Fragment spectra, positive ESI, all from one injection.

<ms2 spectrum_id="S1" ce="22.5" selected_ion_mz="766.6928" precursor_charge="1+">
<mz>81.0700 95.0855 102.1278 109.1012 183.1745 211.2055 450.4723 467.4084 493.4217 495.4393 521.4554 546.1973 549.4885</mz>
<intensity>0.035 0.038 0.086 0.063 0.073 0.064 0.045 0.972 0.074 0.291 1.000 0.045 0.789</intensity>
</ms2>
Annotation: triacylglycerol; TG 44:1; C47H88O6; [M+NH4]+. Only the total of carbons and double bonds is known. Retention 13.3 min.
Annotated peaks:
549.4885 C35H65O4+
521.4554 C33H61O4+
495.4393 C31H59O4+
467.4084 C29H55O4+
211.2055 C14H27O+
183.1745 C12H23O+
109.1012 C8H13+
102.1278 C6H16N+

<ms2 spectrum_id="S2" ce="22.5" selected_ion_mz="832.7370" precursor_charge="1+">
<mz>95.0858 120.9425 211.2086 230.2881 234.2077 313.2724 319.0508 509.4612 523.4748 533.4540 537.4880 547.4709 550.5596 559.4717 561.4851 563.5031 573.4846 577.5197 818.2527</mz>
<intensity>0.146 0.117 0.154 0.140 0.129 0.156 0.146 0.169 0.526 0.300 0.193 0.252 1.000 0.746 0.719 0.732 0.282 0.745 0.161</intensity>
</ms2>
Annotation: [M+NH4]+ of TG 49:3, C52H94O6 (rule-based lipid annotation). Sum composition; the individual chains are not resolved. Retention 13.9 min.
Annotated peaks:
577.5197 C37H69O4+
573.4846 C37H65O4+
563.5031 C36H67O4+
561.4851 C36H65O4+
559.4717 C36H63O4+
547.4709 C35H63O4+
537.4880 C34H65O4+
533.4540 C34H61O4+
523.4748 C33H63O4+
313.2724 C19H37O3+
234.2077 C12H28NO3+
95.0858 C7H11+

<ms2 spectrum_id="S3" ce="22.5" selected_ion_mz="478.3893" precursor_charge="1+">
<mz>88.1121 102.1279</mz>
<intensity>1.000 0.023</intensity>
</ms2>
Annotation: Composition C29H52NO4+; not identified further. Class: Steroids and steroid derivatives. Estimated probability 0.90. Retention 13.6 min.
Annotated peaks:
88.1121 C5H14N+

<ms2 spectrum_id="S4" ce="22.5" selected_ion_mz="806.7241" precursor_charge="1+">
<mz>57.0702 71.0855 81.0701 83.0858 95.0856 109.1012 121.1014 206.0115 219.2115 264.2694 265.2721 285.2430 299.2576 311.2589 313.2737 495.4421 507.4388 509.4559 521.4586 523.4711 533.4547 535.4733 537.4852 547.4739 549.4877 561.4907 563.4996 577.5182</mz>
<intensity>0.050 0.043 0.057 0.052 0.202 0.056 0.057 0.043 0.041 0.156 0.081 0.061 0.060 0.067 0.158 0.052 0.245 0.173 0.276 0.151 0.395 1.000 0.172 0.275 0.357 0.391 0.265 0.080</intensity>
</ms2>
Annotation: [M+NH4]+ of TG 47:2, C50H92O6 (rule-based lipid annotation). Only the total of carbons and double bonds is known. Retention 13.7 min.
Annotated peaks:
577.5182 C37H69O4+
561.4907 C36H65O4+
549.4877 C35H65O4+
547.4739 C35H63O4+
537.4852 C34H65O4+
535.4733 C34H63O4+
533.4547 C34H61O4+
523.4711 C33H63O4+
521.4586 C33H61O4+
509.4559 C32H61O4+
507.4388 C32H59O4+
495.4421 C31H59O4+
313.2737 C19H37O3+
311.2589 C19H35O3+
299.2576 C18H35O3+
285.2430 C17H33O3+
264.2694 C18H34N+
219.2115 C16H27+
121.1014 C9H13+
109.1012 C8H13+
95.0856 C7H11+
83.0858 C6H11+
81.0701 C6H9+
71.0855 C5H11+
57.0702 C4H9+

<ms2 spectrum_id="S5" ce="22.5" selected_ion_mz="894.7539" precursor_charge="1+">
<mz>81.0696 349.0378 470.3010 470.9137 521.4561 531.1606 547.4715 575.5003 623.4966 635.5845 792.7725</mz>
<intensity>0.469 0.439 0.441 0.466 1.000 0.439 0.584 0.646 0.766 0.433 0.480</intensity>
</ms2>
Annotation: Composition C57H100NO6+; not identified further. Class: Glycerolipids. Estimated probability 0.95. Retention 13.3 min.
Annotated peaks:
792.7725 C55H100O2+•
575.5003 C37H67O4+
547.4715 C35H63O4+
521.4561 C33H61O4+
470.3010 C29H42O5+•
81.0696 C6H9+

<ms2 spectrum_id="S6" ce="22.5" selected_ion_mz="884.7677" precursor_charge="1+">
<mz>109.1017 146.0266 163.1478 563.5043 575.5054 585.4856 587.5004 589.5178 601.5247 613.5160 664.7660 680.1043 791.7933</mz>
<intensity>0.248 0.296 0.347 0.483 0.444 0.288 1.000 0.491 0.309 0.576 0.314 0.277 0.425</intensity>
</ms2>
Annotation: Composition C56H102NO6+; not identified further. Class: Glycerolipids. Estimated probability 0.98. Retention 13.8 min.
Annotated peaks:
613.5160 C40H69O4+
589.5178 C38H69O4+
587.5004 C38H67O4+
585.4856 C38H65O4+
575.5054 C37H67O4+
563.5043 C36H67O4+
163.1478 C12H19+
109.1017 C8H13+

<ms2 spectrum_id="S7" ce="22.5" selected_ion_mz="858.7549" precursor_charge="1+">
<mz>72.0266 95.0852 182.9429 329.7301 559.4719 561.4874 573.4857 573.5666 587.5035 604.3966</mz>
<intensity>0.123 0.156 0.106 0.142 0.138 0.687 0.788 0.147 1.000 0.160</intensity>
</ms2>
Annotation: Lipid: TG 51:4 (C54H96O6, [M+NH4]+). Retention 13.7 min.
Annotated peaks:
587.5035 C38H67O4+
573.4857 C37H65O4+
561.4874 C36H65O4+
559.4719 C36H63O4+
95.0852 C7H11+

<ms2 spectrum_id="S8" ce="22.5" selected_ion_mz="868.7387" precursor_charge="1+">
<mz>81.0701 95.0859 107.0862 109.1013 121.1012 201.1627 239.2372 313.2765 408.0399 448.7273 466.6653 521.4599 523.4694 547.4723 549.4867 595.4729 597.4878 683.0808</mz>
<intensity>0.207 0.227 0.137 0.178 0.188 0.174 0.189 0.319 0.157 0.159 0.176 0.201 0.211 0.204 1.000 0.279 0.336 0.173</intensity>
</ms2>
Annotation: Composition C55H98NO6+; not identified further. Class: Glycerolipids. Estimated probability 1.00. Retention 13.4 min.
Annotated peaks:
597.4878 C39H65O4+
595.4729 C39H63O4+
549.4867 C35H65O4+
547.4723 C35H63O4+
523.4694 C33H63O4+
521.4599 C36H59NO+•
313.2765 C22H35N+•
239.2372 C16H31O+
201.1627 C15H21+
121.1012 C9H13+
109.1013 C8H13+
107.0862 C8H11+
95.0859 C7H11+
81.0701 C6H9+

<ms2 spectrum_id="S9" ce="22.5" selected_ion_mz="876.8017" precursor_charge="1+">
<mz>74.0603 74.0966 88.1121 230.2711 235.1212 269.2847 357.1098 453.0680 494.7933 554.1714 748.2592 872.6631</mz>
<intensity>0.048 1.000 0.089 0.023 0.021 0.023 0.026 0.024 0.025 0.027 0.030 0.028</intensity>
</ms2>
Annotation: Composition C55H106NO6+; not identified further. Class: Glycerolipids. Estimated probability 0.94. Retention 13.8 min.

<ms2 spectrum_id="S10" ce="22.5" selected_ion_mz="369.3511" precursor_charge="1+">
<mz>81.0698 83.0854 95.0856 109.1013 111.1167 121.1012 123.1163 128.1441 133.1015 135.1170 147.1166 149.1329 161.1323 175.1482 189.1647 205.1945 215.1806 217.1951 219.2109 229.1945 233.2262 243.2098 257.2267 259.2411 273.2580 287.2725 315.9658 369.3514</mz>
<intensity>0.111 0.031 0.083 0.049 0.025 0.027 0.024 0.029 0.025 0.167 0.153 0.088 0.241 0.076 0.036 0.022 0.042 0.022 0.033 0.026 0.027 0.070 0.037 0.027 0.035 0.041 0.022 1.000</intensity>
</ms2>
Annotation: Composition C27H45+; not identified further. Class: Steroids and steroid derivatives. Estimated probability 1.00. Retention 13.9 min.
Annotated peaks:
369.3514 precursor
287.2725 C21H35+
273.2580 C20H33+
259.2411 C19H31+
257.2267 C19H29+
243.2098 C18H27+
233.2262 C17H29+
229.1945 C17H25+
219.2109 C16H27+
217.1951 C16H25+
215.1806 C16H23+
205.1945 C15H25+
189.1647 C14H21+
175.1482 C13H19+
161.1323 C12H17+
149.1329 C11H17+
147.1166 C11H15+
135.1170 C10H15+
133.1015 C10H13+
123.1163 C9H15+
121.1012 C9H13+
111.1167 C8H15+
109.1013 C8H13+
95.0856 C7H11+
83.0854 C6H11+
81.0698 C6H9+

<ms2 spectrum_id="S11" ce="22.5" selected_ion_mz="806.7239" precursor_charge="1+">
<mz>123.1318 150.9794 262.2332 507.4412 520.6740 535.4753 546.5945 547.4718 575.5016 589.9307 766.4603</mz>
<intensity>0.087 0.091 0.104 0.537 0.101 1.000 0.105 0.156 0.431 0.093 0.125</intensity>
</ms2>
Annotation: Lipid: TG 47:2 (C50H92O6, [M+NH4]+). Retention 13.5 min.
Annotated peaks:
575.5016 C37H67O4+
547.4718 C35H63O4+
546.5945 C38H76N+
535.4753 C34H63O4+
507.4412 C32H59O4+

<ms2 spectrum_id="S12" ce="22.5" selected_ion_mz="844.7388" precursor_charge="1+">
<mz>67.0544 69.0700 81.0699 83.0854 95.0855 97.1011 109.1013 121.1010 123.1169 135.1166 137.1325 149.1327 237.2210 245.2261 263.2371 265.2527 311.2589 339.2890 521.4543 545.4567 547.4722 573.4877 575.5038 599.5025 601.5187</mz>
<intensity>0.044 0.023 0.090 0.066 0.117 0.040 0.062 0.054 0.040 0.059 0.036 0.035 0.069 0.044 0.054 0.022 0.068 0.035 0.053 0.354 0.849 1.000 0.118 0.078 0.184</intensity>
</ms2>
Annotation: Level 3: TG 50:4 | C53H94O6 | [M+NH4]+. Sum composition; the individual chains are not resolved. Retention 13.5 min.
Annotated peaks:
601.5187 C39H69O4+
599.5025 C39H67O4+
575.5038 C37H67O4+
573.4877 C37H65O4+
547.4722 C35H63O4+
545.4567 C35H61O4+
521.4543 C33H61O4+
311.2589 C19H35O3+
263.2371 C18H31O+
245.2261 C18H29+
237.2210 C16H29O+
135.1166 C10H15+
123.1169 C9H15+
121.1010 C9H13+
109.1013 C8H13+
95.0855 C7H11+
83.0854 C6H11+
81.0699 C6H9+
67.0544 C5H7+

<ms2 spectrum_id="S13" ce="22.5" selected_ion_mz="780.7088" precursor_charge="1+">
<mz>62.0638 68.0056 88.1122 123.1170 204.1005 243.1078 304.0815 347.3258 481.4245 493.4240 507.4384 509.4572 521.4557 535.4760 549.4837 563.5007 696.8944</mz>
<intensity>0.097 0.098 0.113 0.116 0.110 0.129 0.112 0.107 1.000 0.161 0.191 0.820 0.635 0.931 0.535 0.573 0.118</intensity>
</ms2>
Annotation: Composition C48H94NO6+; not identified further. Class: Glycerolipids. Estimated probability 1.00. Retention 13.4 min.
Annotated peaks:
563.5007 C36H67O4+
521.4557 C33H61O4+
509.4572 C32H61O4+
507.4384 C32H59O4+
493.4240 C31H57O4+
481.4245 C30H57O4+
123.1170 C9H15+

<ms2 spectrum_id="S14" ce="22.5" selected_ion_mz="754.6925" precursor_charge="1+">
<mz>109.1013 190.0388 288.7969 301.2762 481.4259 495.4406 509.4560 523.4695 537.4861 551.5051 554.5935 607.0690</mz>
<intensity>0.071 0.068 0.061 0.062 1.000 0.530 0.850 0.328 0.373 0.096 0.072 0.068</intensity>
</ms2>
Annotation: triacylglycerol; TG 43:0; C46H88O6; [M+NH4]+. Retention 13.6 min.
Annotated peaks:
551.5051 C35H67O4+
537.4861 C34H65O4+
523.4695 C33H63O4+
509.4560 C32H61O4+
495.4406 C31H59O4+
481.4259 C30H57O4+
109.1013 C8H13+

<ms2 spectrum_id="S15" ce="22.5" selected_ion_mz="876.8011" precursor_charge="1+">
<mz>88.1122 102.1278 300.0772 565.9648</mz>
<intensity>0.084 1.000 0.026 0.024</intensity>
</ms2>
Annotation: Composition C55H106NO6+; not identified further. Class: Glycerolipids. Estimated probability 0.91. Retention 13.4 min.

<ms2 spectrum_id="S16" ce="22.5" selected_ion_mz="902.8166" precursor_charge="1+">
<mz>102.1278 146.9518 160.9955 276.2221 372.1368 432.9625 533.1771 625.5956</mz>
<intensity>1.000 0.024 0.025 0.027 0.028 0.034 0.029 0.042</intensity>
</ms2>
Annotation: Composition C57H108NO6+; not identified further. Estimated probability 0.99. Retention 13.4 min.
Annotated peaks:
625.5956 C43H77O2+

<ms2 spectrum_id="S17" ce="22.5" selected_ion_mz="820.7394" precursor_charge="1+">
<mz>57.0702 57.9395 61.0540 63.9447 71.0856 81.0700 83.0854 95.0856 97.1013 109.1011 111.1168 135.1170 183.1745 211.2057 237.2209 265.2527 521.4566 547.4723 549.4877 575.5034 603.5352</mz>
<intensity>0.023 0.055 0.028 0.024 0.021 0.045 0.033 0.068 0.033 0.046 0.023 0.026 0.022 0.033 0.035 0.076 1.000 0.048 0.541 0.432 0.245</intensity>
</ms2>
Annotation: Lipid: TG 48:2 (C51H94O6, [M+NH4]+). Sum composition; the individual chains are not resolved. Retention 13.8 min.
Annotated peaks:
603.5352 C39H71O4+
575.5034 C37H67O4+
549.4877 C35H65O4+
547.4723 C35H63O4+
521.4566 C33H61O4+
265.2527 C18H33O+
109.1011 C8H13+
95.0856 C7H11+
81.0700 C6H9+

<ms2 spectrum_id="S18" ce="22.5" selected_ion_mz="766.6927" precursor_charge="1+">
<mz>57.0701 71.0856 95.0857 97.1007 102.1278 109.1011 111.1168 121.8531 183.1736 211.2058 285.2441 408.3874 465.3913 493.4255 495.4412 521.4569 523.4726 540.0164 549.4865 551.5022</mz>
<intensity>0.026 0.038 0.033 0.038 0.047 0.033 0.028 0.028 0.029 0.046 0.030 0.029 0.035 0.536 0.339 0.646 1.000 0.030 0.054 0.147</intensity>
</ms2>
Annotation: Lipid: TG 44:1 (C47H88O6, [M+NH4]+). Sum composition; the individual chains are not resolved. Retention 13.5 min.
Annotated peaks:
551.5022 C35H67O4+
549.4865 C35H65O4+
523.4726 C33H63O4+
521.4569 C33H61O4+
495.4412 C31H59O4+
493.4255 C31H57O4+
211.2058 C14H27O+
102.1278 C6H16N+

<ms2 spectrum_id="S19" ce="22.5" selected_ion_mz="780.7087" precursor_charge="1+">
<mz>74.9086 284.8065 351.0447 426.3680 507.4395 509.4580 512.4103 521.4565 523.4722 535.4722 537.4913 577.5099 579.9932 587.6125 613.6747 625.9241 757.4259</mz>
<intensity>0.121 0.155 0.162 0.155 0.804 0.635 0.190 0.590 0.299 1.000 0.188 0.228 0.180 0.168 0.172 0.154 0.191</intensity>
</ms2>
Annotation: Composition C48H94NO6+; not identified further. Class: Glycerolipids. Estimated probability 1.00. Retention 13.7 min.
Annotated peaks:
587.6125 C41H79O+
577.5099 C36H67NO4+•
535.4722 C34H63O4+
523.4722 C33H63O4+
521.4565 C33H61O4+
509.4580 C32H61O4+
507.4395 C32H59O4+

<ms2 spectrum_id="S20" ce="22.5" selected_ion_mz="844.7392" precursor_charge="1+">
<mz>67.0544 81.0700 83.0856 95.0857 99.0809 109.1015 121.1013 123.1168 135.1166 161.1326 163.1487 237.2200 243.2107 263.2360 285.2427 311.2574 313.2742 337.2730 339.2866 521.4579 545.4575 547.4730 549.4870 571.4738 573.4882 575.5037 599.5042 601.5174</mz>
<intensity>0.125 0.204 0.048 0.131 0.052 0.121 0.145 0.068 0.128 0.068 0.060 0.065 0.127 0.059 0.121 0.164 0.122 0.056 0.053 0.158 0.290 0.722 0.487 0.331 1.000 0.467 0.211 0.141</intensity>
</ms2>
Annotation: [M+NH4]+ of TG 50:4, C53H94O6 (rule-based lipid annotation). Sum composition; the individual chains are not resolved. Retention 13.6 min.
Annotated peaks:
601.5174 C39H69O4+
599.5042 C39H67O4+
575.5037 C37H67O4+
573.4882 C37H65O4+
571.4738 C37H63O4+
549.4870 C35H65O4+
547.4730 C35H63O4+
545.4575 C35H61O4+
521.4579 C33H61O4+
337.2730 C21H37O3+
313.2742 C19H37O3+
311.2574 C19H35O3+
285.2427 C17H33O3+
263.2360 C18H31O+
243.2107 C18H27+
237.2200 C16H29O+
163.1487 C12H19+
161.1326 C12H17+
135.1166 C10H15+
123.1168 C9H15+
121.1013 C9H13+
109.1015 C8H13+
99.0809 C6H11O+
95.0857 C7H11+
83.0856 C6H11+
81.0700 C6H9+
67.0544 C5H7+

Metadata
Sample origin: Homo sapiens
Mass spectrometer: Thermo Q Exactive Orbitrap
Method: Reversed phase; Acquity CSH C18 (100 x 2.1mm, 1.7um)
Material: HepG2 cells
Time: 24 h
Strain: HepG2
Treatment: desaturase inhibitor
Dataset: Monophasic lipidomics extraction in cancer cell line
